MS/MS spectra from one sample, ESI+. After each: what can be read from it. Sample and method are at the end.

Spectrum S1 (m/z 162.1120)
strong (>30%): 43.0184 [C2H3O+] 60.0818 [C3H10N+] 103.0380 [C4H7O3+ loss of C3H9N] 134.0933
medium (5-30%): 65.0375 [C5H5+ loss of C2H11NO3] 73.0289 [C3H5O2+ loss of C4H11NO] 85.0288 [C4H5O2+ loss of C3H11NO] 107.0721 [C7H9N+•] 121.0489 130.0604
Call: Ion formula C7H16NO3+; adduct and structure open. Class: Organonitrogen compounds. Confidence 1.00. It comes off at 46.9 min.

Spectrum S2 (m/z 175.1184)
strong (>30%): 60.0563 70.0649 [C4H8N+] 112.0868 [C5H10N3+ loss of CH5NO2]
medium (5-30%): 42.0331 [C2H4N+] 97.0777 103.0494 [C3H7N2O2+ loss of C3H8N2] 133.1001 157.1047 175.1170 [precursor]
Call: [M+H]+ of C6H14N4O2: Arginine, NC(N)=NCCCC(N)C(=O)O. Class: Carboxylic acids and derivatives. Confidence 0.97. It comes off at 46.9 min.
Possible structures for C6H14N4O2 [M+H]+ (probability): Arginine, NC(N)=NCCCC(N)C(=O)O, p=0.97 | something else, p=0.03

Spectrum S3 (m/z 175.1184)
strong (>30%): 70.0651 [C4H8N+]
medium (5-30%): 56.0492 60.0549 93.0457 116.0681 141.0681 158.0927 [C6H12N3O2+ loss of NH3]
Call: [M+H]+ of Arginine (C6H14N4O2); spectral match. N=C(N)NCCCC(N)C(=O)O Stereochemistry is not determined. Belongs to Organic acids and derivatives > Carboxylic acids and derivatives. It comes off at 46.9 min.

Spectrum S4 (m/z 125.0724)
strong (>30%): 42.0337 [C2H4N+ loss of C4H5NO] 67.0291 [C3H3N2+ loss of C3H6O] 81.0695 84.0453 [C4H6NO+ loss of C2H3N] 84.0640 125.0708 [precursor]
medium (5-30%): 43.0193 44.0126 [CH2NO+ loss of C5H7N] 78.0322 107.0576
Call: Ion formula C6H9N2O+; adduct and structure open. Confidence 0.91. It comes off at 47.0 min.

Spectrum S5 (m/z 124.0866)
strong (>30%): 42.0345 [C2H4N+ loss of C4H6N2] 83.0609 [C4H7N2+ loss of C2H3N] 124.0871 [precursor]
medium (5-30%): 81.0439 [C4H5N2+ loss of C2H5N] 107.0600 [C6H7N2+ loss of NH3]
Call: Ion formula C6H10N3+; adduct and structure open. Confidence 1.00. It comes off at 47.2 min.

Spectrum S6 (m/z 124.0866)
strong (>30%): 42.0345 [C2H4N+ loss of C4H6N2] 83.0604 [C4H7N2+ loss of C2H3N] 124.0860 [precursor]
medium (5-30%): 80.0491 [C5H6N+ loss of CH4N2]
weak (<5%): 107.0597 [C6H7N2+ loss of NH3]
Call: Ion formula C6H10N3+; adduct and structure open. Confidence 1.00. It comes off at 47.3 min.

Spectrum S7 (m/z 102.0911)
strong (>30%): 41.0400 43.0183 [C2H3O+ loss of C3H9N] 44.0497 [C2H6N+ loss of C3H6O] 55.0548 [C4H7+ loss of CH5NO] 57.0703 [C4H9+ loss of CH3NO] 58.0664 65.0390 67.0539 [C5H7+ loss of H2O + NH3] 74.0983
medium (5-30%): 43.0413 43.0541 [C3H7+ loss of C2H5NO] 45.0335 [C2H5O+ loss of C3H7N] 56.0510 57.0319 60.0813 [C3H10N+ loss of C2H2O] 71.9294
Call: Ion formula C5H12NO+; adduct and structure open. Class: Organooxygen compounds. Confidence 1.00. It comes off at 47.4 min.

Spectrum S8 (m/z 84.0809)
strong (>30%): 56.0500 [C3H6N+ loss of C2H4] 84.0810 [precursor]
medium (5-30%): 41.0390 [C3H5+ loss of C2H5N] 42.0344 [C2H4N+ loss of C3H6] 55.0548 [C4H7+ loss of CH3N] 67.0544 [C5H7+ loss of NH3] 69.0575
Call: Ion formula C5H10N+; adduct and structure open. Confidence 1.00. It comes off at 47.5 min.

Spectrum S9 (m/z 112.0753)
strong (>30%): 67.0551 [C5H7+ loss of CH3NO] 84.0439 [C4H6NO+ loss of C2H4] 84.0812 [C5H10N+ loss of CO]
medium (5-30%): 41.0404 42.0337 [C2H4N+ loss of C4H6O] 44.0123 [CH2NO+ loss of C5H8] 55.0544 [C4H7+ loss of C2H3NO] 56.0503 [C3H6N+ loss of C3H4O] 68.0495 [C4H6N+ loss of C2H4O] 70.0649 [C4H8N+ loss of C2H2O] 70.9425 94.0665 112.0760 [precursor]
Call: Ion formula C6H10NO+; adduct and structure open. Confidence 1.00. It comes off at 47.5 min.

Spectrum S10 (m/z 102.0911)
strong (>30%): 41.0390 [C3H5+ loss of C2H7NO] 56.0502 [C3H6N+ loss of C2H6O] 58.0646 [C3H8N+ loss of C2H4O] 67.0547 [C5H7+ loss of H2O + NH3]
medium (5-30%): 43.0178 [C2H3O+ loss of C3H9N] 43.0540 [C3H7+ loss of C2H5NO] 44.0503 [C2H6N+ loss of C3H6O] 46.0644 [C2H8N+ loss of C3H4O] 55.0565 57.0324 [C3H5O+ loss of C2H7N] 65.0382 84.0821 85.0837
weak (<5%): 57.0687 [C4H9+ loss of CH3NO] 73.9257
Call: Ion formula C5H12NO+; adduct and structure open. Confidence 1.00. It comes off at 47.5 min.

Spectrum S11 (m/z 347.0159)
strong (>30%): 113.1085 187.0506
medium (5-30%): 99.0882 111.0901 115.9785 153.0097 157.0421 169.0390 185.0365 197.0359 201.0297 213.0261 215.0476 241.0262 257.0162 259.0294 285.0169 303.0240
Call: Unassigned. It comes off at 47.6 min.

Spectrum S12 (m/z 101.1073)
strong (>30%): 56.0502 [C3H6N+ loss of C2H7N] 84.0810 [C5H10N+ loss of NH3]
medium (5-30%): 42.0338 [C2H4N+ loss of C3H9N] 69.0555 72.9370
weak (<5%): 55.9334 67.0543
Call: Likely formula C5H12N2 ([M+H]+, ion C5H13N2+). Confidence 0.96. It comes off at 47.7 min.
Possible structures for C5H12N2 [M+H]+ (probability): piperidin-3-amine, NC1CCCNC1, p=0.12 | piperidin-4-amine, NC1CCNCC1, p=0.12 | NCC1CCCN1, p=0.11 | something else, p=0.65

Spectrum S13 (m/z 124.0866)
strong (>30%): 42.0341 [C2H4N+ loss of C4H6N2] 83.0607 [C4H7N2+ loss of C2H3N] 124.0874 [precursor]
medium (5-30%): 107.0626 109.0518
Call: Ion formula C6H10N3+; adduct and structure open. Possibly formed in the source. Confidence 0.98. It comes off at 47.8 min.

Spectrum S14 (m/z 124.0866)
strong (>30%): 42.0342 [C2H4N+ loss of C4H6N2] 83.0612 [C4H7N2+ loss of C2H3N] 124.0871 [precursor]
medium (5-30%): 41.0396 [C3H5+ loss of C3H5N3]
Call: Ion formula C6H10N3+; adduct and structure open. Confidence 0.98. It comes off at 47.8 min.

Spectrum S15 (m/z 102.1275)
strong (>30%): 43.0534 [C3H7+ loss of C3H9N] 44.0512 45.0340 58.0652 [C3H8N+ loss of C3H8]
medium (5-30%): 44.0225
Call: Likely formula C6H15N ([M+H]+, ion C6H16N+). Confidence 0.97. It comes off at 48.1 min.
Possible structures for C6H15N [M+H]+ (probability): Triethylamine, CCN(CC)CC, p=0.28 | 1,3-Dimethylbutylamine, CC(C)CC(C)N, p=0.06 | N,N-dimethylbutylamine, CCCCN(C)C, p=0.04 | something else, p=0.62

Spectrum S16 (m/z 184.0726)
strong (>30%): 45.0335 [C2H5O+] 86.0969 [C5H12N+ loss of H3PO4] 98.9848 [H4O4P+ loss of C5H11N] 102.0905 [C5H12NO+ loss of H3O3P] 124.9990 [C2H6O4P+ loss of C3H9N] 166.0660 184.0713 [precursor]
medium (5-30%): 55.9346 71.0715 84.9603 104.1065 [C5H14NO+ loss of HPO3] 112.1100
Call: Tentative composition C5H15NO4P+. Confidence 0.81. It comes off at 48.2 min.

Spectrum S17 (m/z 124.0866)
strong (>30%): 42.0344 [C2H4N+ loss of C4H6N2] 107.0600 [C6H7N2+ loss of NH3] 124.0868 [precursor]
medium (5-30%): 53.0384 [C4H5+ loss of C2H5N3] 59.0608 [C2H7N2+ loss of C4H3N] 83.0606 [C4H7N2+ loss of C2H3N]
weak (<5%): 43.0287 66.0355 83.0476 96.0621
Call: Ion formula C6H10N3+; adduct and structure open. Confidence 1.00. It comes off at 48.4 min.

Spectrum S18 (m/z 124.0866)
strong (>30%): 42.0345 [C2H4N+ loss of C4H6N2] 83.0607 [C4H7N2+ loss of C2H3N] 124.0871 [precursor]
medium (5-30%): 66.0357 79.0542 84.0450 107.0602 [C6H7N2+ loss of NH3]
Call: Ion formula C6H10N3+; adduct and structure open. Confidence 0.98. It comes off at 48.4 min.

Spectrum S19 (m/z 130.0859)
strong (>30%): 41.0391 [C3H5+ loss of C3H7NO2] 56.0491 [C3H6N+ loss of C3H6O2] 57.0698 [C4H9+ loss of C2H3NO2] 84.0800 [C5H10N+ loss of CH2O2]
medium (5-30%): 42.0351 84.0457 112.0741
Call: Likely formula C6H11NO2 ([M+H]+, ion C6H12NO2+). Class: Carboxylic acids and derivatives. Confidence 0.92. It comes off at 48.4 min.

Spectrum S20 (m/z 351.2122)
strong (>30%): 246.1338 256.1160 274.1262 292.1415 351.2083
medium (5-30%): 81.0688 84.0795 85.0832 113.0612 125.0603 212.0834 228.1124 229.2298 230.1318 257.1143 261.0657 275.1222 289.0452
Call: Unassigned. It comes off at 48.4 min.

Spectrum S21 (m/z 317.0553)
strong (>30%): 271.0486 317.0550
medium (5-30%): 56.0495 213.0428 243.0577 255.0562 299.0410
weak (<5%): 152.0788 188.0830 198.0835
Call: Unassigned. It comes off at 48.5 min.

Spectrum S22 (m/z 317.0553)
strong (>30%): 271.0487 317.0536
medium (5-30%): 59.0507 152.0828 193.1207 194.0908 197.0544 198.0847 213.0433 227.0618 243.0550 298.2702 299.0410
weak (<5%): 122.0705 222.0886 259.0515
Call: No annotation. It comes off at 48.5 min.

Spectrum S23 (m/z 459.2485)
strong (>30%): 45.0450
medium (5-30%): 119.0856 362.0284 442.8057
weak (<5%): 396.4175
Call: Unassigned. It comes off at 48.7 min.

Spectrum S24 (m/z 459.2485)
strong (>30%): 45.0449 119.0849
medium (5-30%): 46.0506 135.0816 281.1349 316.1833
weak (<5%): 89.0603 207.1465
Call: No confident match or formula. It comes off at 48.7 min.

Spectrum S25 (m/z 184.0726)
strong (>30%): 86.0965 [C5H12N+ loss of H3PO4] 124.9996 [C2H6O4P+ loss of C3H9N]
medium (5-30%): 55.9349 58.0662 [C3H8N+] 60.0813 [C3H10N+] 71.0727 95.0593 98.9829 102.0835 104.1045 121.0642 124.1219 184.0695
weak (<5%): 84.8640
Call: Ion formula C5H15NO4P+; adduct and structure open. Confidence 1.00. It comes off at 48.8 min.

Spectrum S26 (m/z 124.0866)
strong (>30%): 42.0341 [C2H4N+ loss of C4H6N2] 83.0607 [C4H7N2+ loss of C2H3N] 124.0869 [precursor]
medium (5-30%): 56.0578 107.0594 [C6H7N2+ loss of NH3]
Call: Ion formula C6H10N3+; adduct and structure open. Confidence 1.00. It comes off at 48.9 min.

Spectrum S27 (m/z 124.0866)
strong (>30%): 42.0344 [C2H4N+ loss of C4H6N2] 83.0600 [C4H7N2+ loss of C2H3N] 124.0874 [precursor]
medium (5-30%): 66.0341 [C4H4N+ loss of C2H6N2] 84.0427 96.0897 107.0589
weak (<5%): 80.0766
Call: Ion formula C6H10N3+; adduct and structure open. Confidence 1.00. It comes off at 48.9 min.

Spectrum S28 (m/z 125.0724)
strong (>30%): 42.0344 [C2H4N+ loss of C4H5NO] 84.0434 [C4H6NO+ loss of C2H3N]
medium (5-30%): 55.0544 [C4H7+ loss of C2H2N2O] 58.0651 [C3H8N+ loss of C3HNO] 67.0180 [C4H3O+ loss of C2H6N2] 80.9742 81.0446 [C4H5N2+ loss of C2H4O] 84.0614 96.0652 98.9860 107.0619 125.0711 [precursor]
Call: Ion formula C6H9N2O+; adduct and structure open. Confidence 0.91. It comes off at 49.0 min.

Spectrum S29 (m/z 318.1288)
strong (>30%): 152.0807 [C7H10N3O+] 176.0787 198.0857 222.0842 252.0976 [C11H14N3O4+ loss of CH6O3] 264.0989 [C12H14N3O4+ loss of 3 H2O] 318.1299 [precursor]
medium (5-30%): 95.0607 [C5H7N2+] 107.0589 110.0703 [C5H8N3+] 122.0709 [C6H8N3+] 190.0955 206.0917 [C10H12N3O2+] 220.1088 [C11H14N3O2+ loss of CH6O5] 234.0838 236.0970 272.0533 282.1071 [C12H16N3O5+ loss of 2 H2O]
Call: Likely formula C12H19N3O7 ([M+H]+, ion C12H20N3O7+). Confidence 0.91. It comes off at 49.1 min.

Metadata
Organism: Homo sapiens
Instrument: 6545 Q-TOF LC/MS
Study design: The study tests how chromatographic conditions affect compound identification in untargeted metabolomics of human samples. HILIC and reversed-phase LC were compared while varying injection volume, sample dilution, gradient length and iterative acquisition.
Dose: 10 uL injection
Dataset: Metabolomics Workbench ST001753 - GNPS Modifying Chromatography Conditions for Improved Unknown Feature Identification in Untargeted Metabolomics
